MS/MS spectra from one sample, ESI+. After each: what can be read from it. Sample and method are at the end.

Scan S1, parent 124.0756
strong (>30%): 50.0157 51.0226 [C4H3+ (loss of C3H7NO)] 52.0300 53.0387 [C4H5+ (loss of C3H5NO)] 80.0480 [C5H6N+ (loss of C2H4O)]
medium (5-30%): 51.0070 52.0173 [C3H2N+ (loss of C4H8O)] 54.0330 63.0243 [C5H3+ (loss of C2H7NO)] 65.0227 77.0380 [C6H5+ (loss of CH5NO)] 78.0324 [C5H4N+ (loss of C2H6O)] 79.0723
weak (<5%): 55.9312
Annotation: Likely formula C7H9NO ([M+H]+, ion C7H10NO+). Confidence 0.95. Eluted at 0.5 min.

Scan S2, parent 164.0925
strong (>30%): 54.0211 66.0213 66.0323 [C4H4N+ (loss of C3H6N4)] 67.0266 80.0367
medium (5-30%): 51.0223 [C4H3+ (loss of C3H7N5)] 52.0173 [C3H2N+ (loss of C4H8N4)] 53.0136 [C2HN2+ (loss of C5H9N3)] 53.0372 [C4H5+ (loss of C3H5N5)] 54.0339 [C3H4N+ (loss of C4H6N4)] 55.9330 57.9323 64.0165 [C4H2N+ (loss of C3H8N4)] 65.0132 [C3HN2+ (loss of C4H9N3)] 68.0361 69.0446 [C3H5N2+ (loss of C4H5N3)] 72.9365 77.0124 [C4HN2+ (loss of C3H9N3)] 79.0286 [C4H3N2+ (loss of C3H7N3)] 81.0434 [C4H5N2+ (loss of C3H5N3)] 81.9357 92.0239 [C4H2N3+ (loss of C3H8N2)] 93.0309 93.0447 [C5H5N2+ (loss of C2H5N3)] 94.0269 94.0405 [C4H4N3+ (loss of C3H6N2)] 94.0613
Annotation: Likely formula C7H9N5 ([M+H]+, ion C7H10N5+). Confidence 0.92. Eluted at 0.5 min.
Ranked candidates for C7H9N5 [M+H]+: 6-dimethylaminopurine, CN(C)c1ncnc2nc[nH]c12 (44%) | 9H-Purin-6-amine, N,9-dimethyl-, CNc1ncnc2c1ncn2C (5%) | N,N-dimethylpurin-4-amine, CN(C)C12N=CN=CC1=NC=N2 (4%) | something else (47%)

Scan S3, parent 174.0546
strong (>30%): 51.0228 [C4H3+ (loss of C6H5NO2)] 75.0216 77.0377 [C6H5+ (loss of C4H3NO2)]
medium (5-30%): 50.0156 52.0274 63.0215 [C5H3+ (loss of C5H5NO2)] 65.0359 74.0151 76.0306 78.0453 89.0374 [C7H5+ (loss of C3H3NO2)] 93.0541 101.0368 [C8H5+ (loss of C2H3NO2)] 102.0458 103.0423
weak (<5%): 78.0337 104.0487 [C7H6N+ (loss of C3H2O2)]
Annotation: Composition C10H8NO2+; not identified further. Confidence 0.98. Eluted at 0.5 min.

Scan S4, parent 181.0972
strong (>30%): 68.0492 [C4H6N+ (loss of C5H7NO2)] 70.0647 [C4H8N+ (loss of C5H5NO2)]
medium (5-30%): 53.0404 55.0168 [C3H3O+ (loss of C6H10N2O)] 56.0482 [C3H6N+ (loss of C6H7NO2)] 57.0147 60.9849 71.0690 78.0314 93.0446 [C5H5N2+ (loss of C4H8O2)] 139.0559
weak (<5%): 94.0620
Annotation: Composition C9H13N2O2+; not identified further. Confidence 0.99. Eluted at 0.6 min.

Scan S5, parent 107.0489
strong (>30%): 50.0135 55.9341 61.0072 62.0145 63.0243 [C5H3+ (loss of C2H4O)]
medium (5-30%): 51.0220 [C4H3+ (loss of C3H4O)] 52.0318 53.0367 54.0313 75.0099
Annotation: Composition C7H7O+; not identified further. Confidence 0.99. Eluted at 0.6 min.

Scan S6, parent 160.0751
strong (>30%): 51.0227 [C4H3+ (loss of C6H7NO)] 63.0230 [C5H3+ (loss of C5H7NO)] 77.0388 [C6H5+ (loss of C4H5NO)] 89.0386 [C7H5+ (loss of C3H5NO)]
medium (5-30%): 52.0192 [C3H2N+ (loss of C7H8O)] 52.0294 53.0267 53.0376 [C4H5+ (loss of C6H5NO)] 55.0300 62.0137 64.0276 65.0394 [C5H5+ (loss of C5H5NO)] 66.0477 67.0259 75.0221 78.0438 79.0274 79.0442 90.0395 91.0551 [C7H7+ (loss of C3H3NO)] 94.0272 [C5H4NO+ (loss of C5H6)] 103.0511 104.0540 115.0548 [C9H7+ (loss of CH3NO)] 116.0537 128.0509 130.0642 [C9H8N+ (loss of CH2O)] 131.0675
Annotation: Composition C10H10NO+; not identified further. Confidence 1.00. Eluted at 0.7 min.

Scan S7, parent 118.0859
strong (>30%): 58.0646 [C3H8N+ (loss of C2H4O2)] 65.0221 65.0387 [C5H5+ (loss of 2 H2O + NH3)]
medium (5-30%): 51.0220 [C4H3+ (loss of CH9NO2)] 55.9314 62.0153 65.9247 72.9367
weak (<5%): 52.0171 [C3H2N+ (loss of C2H10O2)]
Annotation: Composition C5H12NO2+; not identified further. Confidence 0.95. Eluted at 0.7 min.

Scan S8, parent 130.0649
strong (>30%): 51.0225 [C4H3+ (loss of C5H5N)]
medium (5-30%): 50.0140 74.0129 77.0379 [C6H5+ phenyl]
weak (<5%): 52.0298 60.9620 62.0133 63.0240 [C5H3+ (loss of C4H5N)] 64.0314 101.0397
Annotation: Quinoline, C9H7N, [M+H]+, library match (level 2). SMILES c1ccc2ncccc2c1. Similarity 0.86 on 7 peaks. Eluted at 0.8 min.

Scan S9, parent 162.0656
strong (>30%): 51.0235 [C4H3+ (loss of C4H5N3O)] 52.0179 [C3H2N+ (loss of C5H6N2O)] 63.0237 [C5H3+ (loss of C3H5N3O)] 64.0182 [C4H2N+ (loss of C4H6N2O)] 66.0324 [C4H4N+ (loss of C4H4N2O)] 76.0191 93.0432 [C5H5N2+ (loss of C3H3NO)]
medium (5-30%): 50.0118 54.0332 [C3H4N+ (loss of C5H4N2O)] 56.0473 65.0376 [C5H5+ (loss of C3H3N3O)] 66.0210 66.0444 67.0280 [C3H3N2+ (loss of C5H5NO)] 70.0477 75.0085 77.0350 78.0337 [C5H4N+ (loss of C3H4N2O)] 79.0388 80.0497 [C5H6N+ (loss of C3H2N2O)] 89.0400 91.0401 134.0577
weak (<5%): 105.0540
Annotation: Likely formula C8H7N3O ([M+H]+, ion C8H8N3O+). Confidence 0.81. Eluted at 0.8 min.

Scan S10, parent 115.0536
strong (>30%): 61.0063 62.0148
medium (5-30%): 50.0147 52.0171 52.0299 55.9335 63.0217 [C5H3+ (loss of C4H4)] 73.0072 74.0151 86.0145
weak (<5%): 51.0218 63.9255 71.9978 85.0050
Annotation: Tentative composition C9H7+. Possibly formed in the source. Confidence 0.87. Eluted at 1.1 min.

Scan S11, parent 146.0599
strong (>30%): 51.0225 [C4H3+ (loss of C5H5NO)] 77.0382 [C6H5+ (loss of C3H3NO)]
medium (5-30%): 50.0145 52.0151 52.0256 62.0142 63.0214 [C5H3+ (loss of C4H5NO)] 65.0370 [C5H5+ (loss of C4H3NO)] 66.0461 75.0214 78.0324 [C5H4N+ (loss of C4H4O)] 78.0440 89.0376 [C7H5+ (loss of C2H3NO)] 104.0482 [C7H6N+ (loss of C2H2O)] 131.0599
weak (<5%): 61.0053 74.0138 76.0256 86.0128
Annotation: Composition C9H8NO+; not identified further. Confidence 1.00. Eluted at 1.1 min.

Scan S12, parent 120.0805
strong (>30%): 50.0007 [C3N+ (loss of C5H10)] 51.0094
medium (5-30%): 52.0118 64.0096 65.0193 73.9936
weak (<5%): 55.9193 62.0003
Annotation: Composition C8H10N+; not identified further. Confidence 0.99. Eluted at 1.3 min.

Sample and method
Organism or sample type: Antarctic bacteria
MS platform: Agilent QTOF
Study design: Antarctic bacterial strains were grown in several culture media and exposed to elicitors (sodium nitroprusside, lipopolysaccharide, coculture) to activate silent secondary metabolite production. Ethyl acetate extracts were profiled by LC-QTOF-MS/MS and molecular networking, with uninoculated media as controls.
Sample metadata: medium: M2; treatment: lipopolysaccharide (LPS)
Project: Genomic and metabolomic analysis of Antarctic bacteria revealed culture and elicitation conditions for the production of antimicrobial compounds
